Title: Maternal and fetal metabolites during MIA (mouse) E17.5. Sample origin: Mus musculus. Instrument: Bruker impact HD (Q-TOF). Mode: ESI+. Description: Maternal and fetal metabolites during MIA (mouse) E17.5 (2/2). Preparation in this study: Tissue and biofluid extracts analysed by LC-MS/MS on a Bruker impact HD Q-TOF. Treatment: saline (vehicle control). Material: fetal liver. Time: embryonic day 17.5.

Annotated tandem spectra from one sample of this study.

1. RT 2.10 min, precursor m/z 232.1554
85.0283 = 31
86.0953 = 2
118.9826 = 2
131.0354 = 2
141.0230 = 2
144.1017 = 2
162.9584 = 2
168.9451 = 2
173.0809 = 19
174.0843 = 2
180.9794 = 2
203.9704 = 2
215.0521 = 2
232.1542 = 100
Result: Lipid: CAR 4:0 (C11H21NO4, [M+H]+). Branching and the place of the chain on the backbone are not determined.
Peak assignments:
  85.0283 C4H5O2+
  144.1017 C7H14NO2+ (loss of C4H8O2)
  173.0809 C8H13O4+ (loss of C3H9N)
  232.1542 C11H22NO4+ precursor

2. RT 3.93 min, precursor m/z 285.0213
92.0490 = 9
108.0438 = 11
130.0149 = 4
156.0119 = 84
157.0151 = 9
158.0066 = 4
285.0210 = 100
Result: Sulfachloropyridazine, Nc1ccc(S(=O)(=O)Nc2ccc(Cl)nn2)cc1 or a close isomer (C10H9ClN4O2S, [M+H]+). Class: Benzene and substituted derivatives. Estimated probability 0.94.
Candidates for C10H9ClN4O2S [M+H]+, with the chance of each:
  Sulfachloropyridazine, Nc1ccc(S(=O)(=O)Nc2ccc(Cl)nn2)cc1, p=45%
  Sulfaclozine, Nc1ccc(S(=O)(=O)Nc2cncc(Cl)n2)cc1, p=4%
  not listed, p=51%
Peak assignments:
  92.0490 C6H6N+
  108.0438 C6H6NO+
  156.0119 C6H6NO2S+
  285.0210 C10H10ClN4O2S+ precursor

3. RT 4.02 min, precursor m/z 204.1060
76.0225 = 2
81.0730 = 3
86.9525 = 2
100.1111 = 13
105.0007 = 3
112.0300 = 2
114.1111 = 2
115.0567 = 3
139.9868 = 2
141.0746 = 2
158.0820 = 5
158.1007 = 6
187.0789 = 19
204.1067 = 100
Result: Likely formula C9H17NO2S ([M+H]+, ion C9H18NO2S+). Estimated probability 0.96.
Candidates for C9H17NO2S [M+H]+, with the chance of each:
  2-pentyl-1,3-thiazolidine-4-carboxylic acid, CCCCCC1NC(C(=O)O)CS1, p=25%
  2-pentan-2-yl-1,3-thiazolidine-4-carboxylic acid, CCCC(C)C1NC(C(=O)O)CS1, p=10%
  CC(C)CCC1NC(C(=O)O)CS1 (in silico), p=6%
  not listed, p=59%
Peak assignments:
  76.0225 C2H6NS+
  100.1111 C6H14N+
  105.0007 C3H5O2S+ (loss of C6H13N)
  115.0567 C6H11S+ (loss of C3H7NO2)
  141.0746 C8H13S+ (loss of CH5NO2)
  158.1007 C8H16NS+ (loss of CH2O2)
  187.0789 C9H15O2S+ (loss of NH3)
  204.1067 C9H18NO2S+ precursor

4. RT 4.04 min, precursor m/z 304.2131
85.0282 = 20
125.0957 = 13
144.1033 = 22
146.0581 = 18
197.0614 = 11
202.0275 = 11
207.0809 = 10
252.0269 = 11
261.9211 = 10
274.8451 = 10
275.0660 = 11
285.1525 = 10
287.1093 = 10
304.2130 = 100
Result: Fragments are those of a acylcarnitine. Mass fits CAR 8:0;O, C15H29NO5, as [M+H]+. Only the carbons, unsaturation and extra oxygens of the chain are known.
Peak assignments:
  85.0282 C4H5O2+
  125.0957 C8H13O+
  144.1033 C7H14NO2+
  304.2130 C15H30NO5+ precursor

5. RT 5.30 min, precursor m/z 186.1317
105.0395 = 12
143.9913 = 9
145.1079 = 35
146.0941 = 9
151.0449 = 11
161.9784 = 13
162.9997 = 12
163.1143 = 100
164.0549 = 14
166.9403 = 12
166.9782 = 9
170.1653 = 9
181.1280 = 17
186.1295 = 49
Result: Unassigned.

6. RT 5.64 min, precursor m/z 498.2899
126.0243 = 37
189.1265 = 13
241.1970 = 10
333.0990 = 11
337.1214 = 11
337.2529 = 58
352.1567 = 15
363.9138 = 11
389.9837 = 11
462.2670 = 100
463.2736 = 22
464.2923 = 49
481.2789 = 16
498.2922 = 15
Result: The ion is C26H44NO6S+. Class: Steroids and steroid derivatives. Estimated probability 0.99.
Peak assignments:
  189.1265 C13H17O+
  241.1970 C18H25+
  337.2529 C24H33O+
  352.1567 C18H26NO4S+
  462.2670 C26H40NO4S+ (loss of 2 H2O)
  463.2736 C26H41NO4S+•
  498.2922 C26H44NO6S+ precursor

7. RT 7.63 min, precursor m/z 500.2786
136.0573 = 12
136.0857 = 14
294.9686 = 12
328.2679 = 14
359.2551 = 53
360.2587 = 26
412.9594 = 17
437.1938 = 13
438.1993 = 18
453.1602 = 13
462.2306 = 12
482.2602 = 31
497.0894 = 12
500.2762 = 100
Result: lysophosphatidylethanolamine; LPE 20:5; C25H42NO7P; [M+H]+.

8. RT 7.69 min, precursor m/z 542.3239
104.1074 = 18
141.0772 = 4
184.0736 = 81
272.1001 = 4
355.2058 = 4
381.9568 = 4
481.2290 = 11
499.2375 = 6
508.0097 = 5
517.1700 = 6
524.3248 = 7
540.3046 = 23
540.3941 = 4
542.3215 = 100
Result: Level 3: LPC 20:5 | C28H48NO7P | [M+H]+.
Peak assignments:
  104.1074 C5H14NO+
  184.0736 C5H15NO4P+
  355.2058 C19H32O4P+
  542.3215 C28H49NO7P+ precursor
